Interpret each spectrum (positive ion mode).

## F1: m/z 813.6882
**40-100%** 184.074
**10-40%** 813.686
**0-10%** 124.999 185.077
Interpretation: Lipid: SM 42:2;O2 (C47H93N2O6P, [M+H]+). RT 11.7 min.
Annotated peaks: 184.074 C5H15NO4P+ | 813.686 C47H94N2O6P+ precursor

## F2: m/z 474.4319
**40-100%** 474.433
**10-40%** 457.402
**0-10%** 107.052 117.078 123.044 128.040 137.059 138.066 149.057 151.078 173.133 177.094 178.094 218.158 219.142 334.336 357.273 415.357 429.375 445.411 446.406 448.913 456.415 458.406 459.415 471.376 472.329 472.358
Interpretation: The ion is C31H56NO2+. RT 11.0 min.
Annotated peaks: 123.044 C7H7O2+ | 137.059 C8H9O2+ | 173.133 C13H17+ | 415.357 C28H47O2+ | 457.402 C31H53O2+ | 474.433 C31H56NO2+ precursor

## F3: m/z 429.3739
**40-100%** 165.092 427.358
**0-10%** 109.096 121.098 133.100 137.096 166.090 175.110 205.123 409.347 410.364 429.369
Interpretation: The ion is C29H49O2+. RT 11.2 min.
Annotated peaks: 137.096 C9H13O+ | 165.092 C10H13O2+ | 429.369 C29H49O2+ precursor

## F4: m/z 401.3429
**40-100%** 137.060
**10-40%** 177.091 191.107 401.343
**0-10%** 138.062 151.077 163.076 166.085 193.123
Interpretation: The ion is C27H45O2+. Class: Prenol lipids. RT 10.3 min.
Candidates for C27H44O2 [M+H]+, with the chance of each: CC(=CCCC1(C)CCc2cc(O)cc(C)c2O1)CCCC(C)CCCC(C)C, p=30% | not listed, p=70%
Annotated peaks: 137.060 C8H9O2+ | 163.076 C10H11O2+ | 177.091 C11H13O2+ | 191.107 C12H15O2+ | 401.343 C27H45O2+ precursor

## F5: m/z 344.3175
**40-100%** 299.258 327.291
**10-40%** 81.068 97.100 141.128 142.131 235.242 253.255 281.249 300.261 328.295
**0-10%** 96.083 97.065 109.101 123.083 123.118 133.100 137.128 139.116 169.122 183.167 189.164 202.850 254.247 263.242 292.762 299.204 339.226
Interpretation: C20H42NO3+; most likely C20H38O3 as [M+NH4]+. No structure assigned. Class: Fatty Acyls. RT 10.7 min.
Candidates for C20H38O3 [M+NH4]+, with the chance of each: ethyl 10-oxooctadecanoate, CCCCCCCCC(=O)CCCCCCCCC(=O)OCC, p=15% | not listed, p=85%
Annotated peaks: 97.065 C6H9O+ | 97.100 C7H13+ | 109.101 C8H13+ | 123.118 C9H15+ | 141.128 C9H17O+ | 169.122 C10H17O2+ | 189.164 C14H21+ | 235.242 C17H31+ | 254.247 C16H32NO+ | 281.249 C18H33O2+ | 299.258 C18H35O3+ | 327.291 C20H39O3+

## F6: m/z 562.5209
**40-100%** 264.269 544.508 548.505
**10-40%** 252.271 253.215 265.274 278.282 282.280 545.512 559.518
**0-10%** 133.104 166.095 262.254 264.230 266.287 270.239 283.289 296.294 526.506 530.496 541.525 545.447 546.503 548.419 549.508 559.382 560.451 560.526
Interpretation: Level 3: Cer 18:1;O2/18:2 | C36H67NO3 | [M+H]+. RT 13.4 min.
Annotated peaks: 253.215 C16H29O2+ | 264.269 C18H34N+ | 282.280 C18H36NO+ | 296.294 C19H38NO+ | 544.508 C36H66NO2+ | 548.505 C35H66NO3+

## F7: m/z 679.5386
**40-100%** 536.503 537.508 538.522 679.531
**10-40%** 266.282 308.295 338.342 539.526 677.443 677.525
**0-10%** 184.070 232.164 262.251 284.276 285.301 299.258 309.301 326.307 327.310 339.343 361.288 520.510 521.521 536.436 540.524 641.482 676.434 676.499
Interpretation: The ion is C36H76N2O7P+. Class: Organic phosphoric acids and derivatives. RT 11.5 min.
Annotated peaks: 299.258 C18H35O3+ | 308.295 C20H38NO+ | 338.342 C22H44NO+ | 520.510 C34H66NO2+ | 536.503 C34H66NO3+ | 679.531 C36H76N2O7P+ precursor

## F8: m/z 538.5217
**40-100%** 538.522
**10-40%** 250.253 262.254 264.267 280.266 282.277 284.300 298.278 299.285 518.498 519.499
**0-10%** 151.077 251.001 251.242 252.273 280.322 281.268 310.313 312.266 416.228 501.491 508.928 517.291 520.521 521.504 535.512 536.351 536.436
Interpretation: Fragments are those of a ceramide. Mass fits Cer 34:1;O2, C34H67NO3, as [M+H]+. Sum composition; the individual chains are not resolved. RT 13.2 min.
Annotated peaks: 250.253 C17H32N+ | 262.254 C18H32N+ | 501.491 C34H63NO+• | 538.522 C34H68NO3+ precursor

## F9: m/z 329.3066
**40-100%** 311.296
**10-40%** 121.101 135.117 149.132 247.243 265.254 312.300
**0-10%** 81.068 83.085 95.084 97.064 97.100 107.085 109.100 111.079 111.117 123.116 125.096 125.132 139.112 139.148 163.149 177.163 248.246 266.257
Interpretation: C20H41O3+; most likely C20H40O3 as [M+H]+. No structure assigned. Class: Fatty Acyls. RT 10.4 min.
Candidates for C20H40O3 [M+H]+, with the chance of each: ethyl 12-hydroxyoctadecanoate, CCCCCCC(O)CCCCCCCCCCC(=O)OCC, p=9% | ethyl 10-hydroxyoctadecanoate, CCCCCCCCC(O)CCCCCCCCC(=O)OCC, p=7% | ethyl 9-hydroxyoctadecanoate, CCCCCCCCCC(O)CCCCCCCC(=O)OCC, p=6% | not listed, p=78%
Annotated peaks: 83.085 C6H11+ | 97.064 C6H9O+ | 111.117 C8H15+ | 121.101 C9H13+ | 123.116 C9H15+ | 125.132 C9H17+ | 135.117 C10H15+ | 139.112 C9H15O+ | 149.132 C11H17+ | 163.149 C12H19+ | 247.243 C18H31+ | 265.254 C18H33O+ | 311.296 C20H39O2+

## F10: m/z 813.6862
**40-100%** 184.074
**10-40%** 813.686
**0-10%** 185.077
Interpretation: Level 3: SM 42:2;O2 | C47H93N2O6P | [M+H]+. RT 10.3 min.

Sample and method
Sample origin: Mus musculus
Acquired on: maXis
Preparation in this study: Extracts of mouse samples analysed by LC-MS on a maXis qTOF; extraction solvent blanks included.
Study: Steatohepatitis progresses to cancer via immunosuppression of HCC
